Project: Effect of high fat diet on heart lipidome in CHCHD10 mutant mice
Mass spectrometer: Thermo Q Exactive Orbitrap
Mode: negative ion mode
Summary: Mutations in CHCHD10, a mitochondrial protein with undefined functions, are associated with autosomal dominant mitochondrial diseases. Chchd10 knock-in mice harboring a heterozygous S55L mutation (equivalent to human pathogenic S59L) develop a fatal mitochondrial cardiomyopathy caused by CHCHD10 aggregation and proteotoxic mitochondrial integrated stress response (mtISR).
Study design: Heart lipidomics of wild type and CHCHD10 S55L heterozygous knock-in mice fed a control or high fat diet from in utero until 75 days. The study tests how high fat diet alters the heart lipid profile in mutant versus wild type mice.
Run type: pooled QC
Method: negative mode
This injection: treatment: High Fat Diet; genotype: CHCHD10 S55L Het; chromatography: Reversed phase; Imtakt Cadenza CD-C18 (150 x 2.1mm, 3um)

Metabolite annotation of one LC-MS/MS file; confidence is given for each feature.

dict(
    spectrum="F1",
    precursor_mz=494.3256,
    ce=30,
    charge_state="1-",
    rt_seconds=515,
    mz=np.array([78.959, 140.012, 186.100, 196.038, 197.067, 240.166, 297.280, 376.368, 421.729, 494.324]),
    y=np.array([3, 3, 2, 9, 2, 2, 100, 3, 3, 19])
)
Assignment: [M-H]- of LPE 19:0, C24H50NO7P (rule-based lipid annotation).

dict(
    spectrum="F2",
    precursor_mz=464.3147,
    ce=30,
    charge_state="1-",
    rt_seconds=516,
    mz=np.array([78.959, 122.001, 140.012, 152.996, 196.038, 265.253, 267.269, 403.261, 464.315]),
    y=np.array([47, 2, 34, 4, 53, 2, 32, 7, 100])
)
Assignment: Ion formula C23H47NO6P-; adduct and structure open. Likely class: Glycerophospholipids. (p = 1.00)

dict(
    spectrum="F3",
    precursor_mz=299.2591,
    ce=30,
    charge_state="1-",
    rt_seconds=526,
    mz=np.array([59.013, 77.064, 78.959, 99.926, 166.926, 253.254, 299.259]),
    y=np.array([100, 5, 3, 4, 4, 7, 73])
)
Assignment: Ion formula C18H35O3-; adduct and structure open. (p = 0.99)

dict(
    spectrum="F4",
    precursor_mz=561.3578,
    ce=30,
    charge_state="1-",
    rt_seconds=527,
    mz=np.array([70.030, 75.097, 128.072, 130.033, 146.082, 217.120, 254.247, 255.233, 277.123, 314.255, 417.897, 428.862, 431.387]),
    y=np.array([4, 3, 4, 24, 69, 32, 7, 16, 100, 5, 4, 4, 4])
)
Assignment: Peaks explained: 255.233 C16H31O2-, 217.120 C9H17N2O4-, 146.082 C6H12NO3-, 130.033 C5H8NOS-. Ion formula C28H53N2O7S-; adduct and structure open. (p = 0.91)

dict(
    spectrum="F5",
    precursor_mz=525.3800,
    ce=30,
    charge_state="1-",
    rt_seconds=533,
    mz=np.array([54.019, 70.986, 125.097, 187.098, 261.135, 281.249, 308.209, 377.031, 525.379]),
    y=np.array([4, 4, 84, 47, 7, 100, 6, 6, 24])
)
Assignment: Main product ions: 281.249 C18H33O2-, 261.135 C12H21O6-, 187.098 C9H15O4-, 125.097 C8H13O-. Ion formula C30H53O7-; adduct and structure open. Likely class: Glycerolipids. (p = 1.00)

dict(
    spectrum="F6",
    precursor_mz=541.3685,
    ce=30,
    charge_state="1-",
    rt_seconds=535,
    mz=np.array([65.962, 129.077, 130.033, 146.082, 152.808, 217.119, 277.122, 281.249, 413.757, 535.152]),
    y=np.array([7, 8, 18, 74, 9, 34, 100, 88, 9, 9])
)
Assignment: Ion C29H53N2O5S-, likely [M-H]- of C29H54N2O5S; structure open. (p = 0.94)

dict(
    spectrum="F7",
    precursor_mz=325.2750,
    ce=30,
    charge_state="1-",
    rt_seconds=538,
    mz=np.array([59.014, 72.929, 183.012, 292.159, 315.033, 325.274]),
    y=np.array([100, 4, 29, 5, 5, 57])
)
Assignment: Ion formula C20H37O3-; adduct and structure open. (p = 0.98)

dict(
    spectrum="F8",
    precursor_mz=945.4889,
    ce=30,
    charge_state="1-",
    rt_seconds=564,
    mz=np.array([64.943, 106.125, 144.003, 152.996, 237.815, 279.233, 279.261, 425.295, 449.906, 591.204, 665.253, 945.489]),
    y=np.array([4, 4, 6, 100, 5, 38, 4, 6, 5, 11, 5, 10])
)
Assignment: DLCL 36:4, CCCCCC=CC=CCCCCCCCCC(=O)OCC(O)COP(=O)(O)OCC(O)COP(=O)(O)OCC(O)COC(=O)CCCCCCCCC=CC=CCCCCC or a close isomer (C45H82O15P2, [M+Na-2H]-). Likely class: Glycerophospholipids. This ion alone may not settle the call. (p = 0.91)

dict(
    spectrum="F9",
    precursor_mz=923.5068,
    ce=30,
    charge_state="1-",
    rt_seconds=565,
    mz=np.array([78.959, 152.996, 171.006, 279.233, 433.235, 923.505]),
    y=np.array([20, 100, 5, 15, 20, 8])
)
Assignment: Tentative: *OCC(O)COP(=O)(O)OCC(O)COP(=O)(O)OCC(O)CO* with * = 2 chains, 36:4 in total (C45H82O15P2, [M-H]-). Sum composition; the individual chains are not resolved.

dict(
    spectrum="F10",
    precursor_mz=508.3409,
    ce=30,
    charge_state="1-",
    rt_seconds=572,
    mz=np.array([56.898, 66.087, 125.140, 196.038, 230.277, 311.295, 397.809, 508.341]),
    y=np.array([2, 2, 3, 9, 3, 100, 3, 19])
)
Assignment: Fragment formulas: 311.295 C20H39O2-, 196.038 C5H11NO5P-. [M-H]- of LPE 20:0, C25H52NO7P (rule-based lipid annotation). The spectrum gives chain length, not branching or attachment site.

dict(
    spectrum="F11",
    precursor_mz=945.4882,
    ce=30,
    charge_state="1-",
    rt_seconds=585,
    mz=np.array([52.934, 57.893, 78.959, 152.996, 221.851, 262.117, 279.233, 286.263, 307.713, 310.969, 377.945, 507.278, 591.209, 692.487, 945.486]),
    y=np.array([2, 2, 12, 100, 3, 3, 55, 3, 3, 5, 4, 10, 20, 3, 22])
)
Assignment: DLCL 36:4, CCCCCC=CC=CCCCCCCCCC(=O)OCC(O)COP(=O)(O)OCC(O)COP(=O)(O)OCC(O)COC(=O)CCCCCCCCC=CC=CCCCCC or a close isomer (C45H82O15P2, [M+Na-2H]-). Likely class: Glycerophospholipids. This ion alone may not settle the call. (p = 0.92)

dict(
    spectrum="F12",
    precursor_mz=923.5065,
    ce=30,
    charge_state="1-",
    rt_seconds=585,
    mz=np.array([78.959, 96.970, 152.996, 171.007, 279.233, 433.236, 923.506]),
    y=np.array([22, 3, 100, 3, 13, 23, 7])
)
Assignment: Level 3: C45H82O15P2 | [M-H]- | *OCC(O)COP(=O)(O)OCC(O)COP(=O)(O)OCC(O)CO* with * = 2 chains, 36:4 in total or isomer.

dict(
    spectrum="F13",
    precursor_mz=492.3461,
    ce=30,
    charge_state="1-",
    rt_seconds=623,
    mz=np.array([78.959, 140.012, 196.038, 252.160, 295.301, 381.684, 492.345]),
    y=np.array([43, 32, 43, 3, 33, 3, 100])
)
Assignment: Ion formula C25H51NO6P-; adduct and structure open. (p = 1.00)

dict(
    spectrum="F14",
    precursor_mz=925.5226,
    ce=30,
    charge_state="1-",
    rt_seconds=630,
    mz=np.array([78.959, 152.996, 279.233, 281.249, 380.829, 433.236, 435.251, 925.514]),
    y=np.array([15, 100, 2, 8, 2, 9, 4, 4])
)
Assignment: Main product ions: 152.996 C3H6O5P-, 78.959 O3P-. Ion C45H83O15P2-, likely [M-H]- of C45H84O15P2; structure open. Likely class: Glycerophospholipids. (p = 0.92).
Ranked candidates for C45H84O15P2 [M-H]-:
CCCCCC=CCC=CCCCCCCCC(=O)OCC(O)COP(=O)(O)OCC(O)COP(=O)(O)OCC(O)COC(=O)CCCCCCCCCC=CCCCCCC 30%
CCCCCC=CCC=CCCCCCCCCCC(=O)OCC(O)COP(=O)(O)OCC(O)COP(=O)(O)OCC(O)COC(=O)CCCCCCCC=CCCCCCC 5%
not listed 65%

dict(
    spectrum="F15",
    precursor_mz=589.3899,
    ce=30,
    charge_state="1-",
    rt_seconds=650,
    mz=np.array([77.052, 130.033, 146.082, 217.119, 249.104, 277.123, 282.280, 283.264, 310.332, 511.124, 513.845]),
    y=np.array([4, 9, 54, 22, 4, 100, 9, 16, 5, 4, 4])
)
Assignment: Fragments: 283.264 C18H35O2-, 217.119 C9H17N2O4-, 146.082 C6H12NO3-, 130.033 C5H8NOS-. Ion formula C30H57N2O7S-; adduct and structure open. Likely class: Fatty Acyls. (p = 0.98)

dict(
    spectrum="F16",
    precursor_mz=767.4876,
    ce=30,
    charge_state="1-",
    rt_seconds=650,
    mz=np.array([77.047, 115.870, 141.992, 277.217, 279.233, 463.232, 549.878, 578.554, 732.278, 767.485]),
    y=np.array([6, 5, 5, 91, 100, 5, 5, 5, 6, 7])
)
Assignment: Ion C42H72O10P-, likely [M-H]- of C42H73O10P; structure open. Likely class: Glycerophospholipids. (p = 0.93)

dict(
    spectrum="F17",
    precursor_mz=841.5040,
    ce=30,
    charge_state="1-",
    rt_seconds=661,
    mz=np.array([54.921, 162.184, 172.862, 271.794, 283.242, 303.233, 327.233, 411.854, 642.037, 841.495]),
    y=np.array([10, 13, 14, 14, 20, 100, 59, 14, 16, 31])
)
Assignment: Peaks explained: 327.233 C22H31O2-, 303.233 C20H31O2-. Ion C48H74O10P-, likely [M-H]- of C48H75O10P; structure open. Likely class: Glycerophospholipids. (p = 0.96)

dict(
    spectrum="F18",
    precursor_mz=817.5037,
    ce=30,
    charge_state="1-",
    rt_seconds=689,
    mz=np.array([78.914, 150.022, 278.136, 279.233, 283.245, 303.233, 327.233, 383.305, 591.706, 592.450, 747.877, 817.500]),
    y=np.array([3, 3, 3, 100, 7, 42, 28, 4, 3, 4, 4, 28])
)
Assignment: Main product ions: 303.233 C20H31O2-, 279.233 C18H31O2-. Ion C46H74O10P-, likely [M-H]- of C46H75O10P; structure open. (p = 0.99)

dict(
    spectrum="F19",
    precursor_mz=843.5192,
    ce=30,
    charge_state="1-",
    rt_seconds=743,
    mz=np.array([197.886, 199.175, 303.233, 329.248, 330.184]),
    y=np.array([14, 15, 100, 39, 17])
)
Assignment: Ion formula probably C48H76O10P-.

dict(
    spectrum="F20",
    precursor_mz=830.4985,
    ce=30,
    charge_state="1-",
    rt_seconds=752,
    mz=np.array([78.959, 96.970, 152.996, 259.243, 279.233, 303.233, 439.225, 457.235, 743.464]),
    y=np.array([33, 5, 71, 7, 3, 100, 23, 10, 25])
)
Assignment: Lipid: PS 20:4_20:4 (C46H74NO10P, [M-H]-).

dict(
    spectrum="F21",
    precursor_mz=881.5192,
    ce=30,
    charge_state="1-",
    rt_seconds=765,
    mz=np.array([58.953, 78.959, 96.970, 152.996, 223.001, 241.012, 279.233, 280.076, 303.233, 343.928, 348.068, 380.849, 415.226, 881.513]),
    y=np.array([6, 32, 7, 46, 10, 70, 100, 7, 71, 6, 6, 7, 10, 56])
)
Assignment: Peaks explained: 303.233 C20H31O2-, 279.233 C18H31O2-, 241.012 C6H10O8P-. Level 3: PI 18:2_20:4 | C47H79O13P | [M-H]-.

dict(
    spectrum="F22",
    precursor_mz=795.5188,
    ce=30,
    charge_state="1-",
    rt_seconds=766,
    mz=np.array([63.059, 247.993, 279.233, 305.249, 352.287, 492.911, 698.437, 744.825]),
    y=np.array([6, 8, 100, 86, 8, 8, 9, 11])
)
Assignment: Ion C44H76O10P-, likely [M-H]- of C44H77O10P; structure open. Likely class: Glycerophospholipids. (p = 0.93)
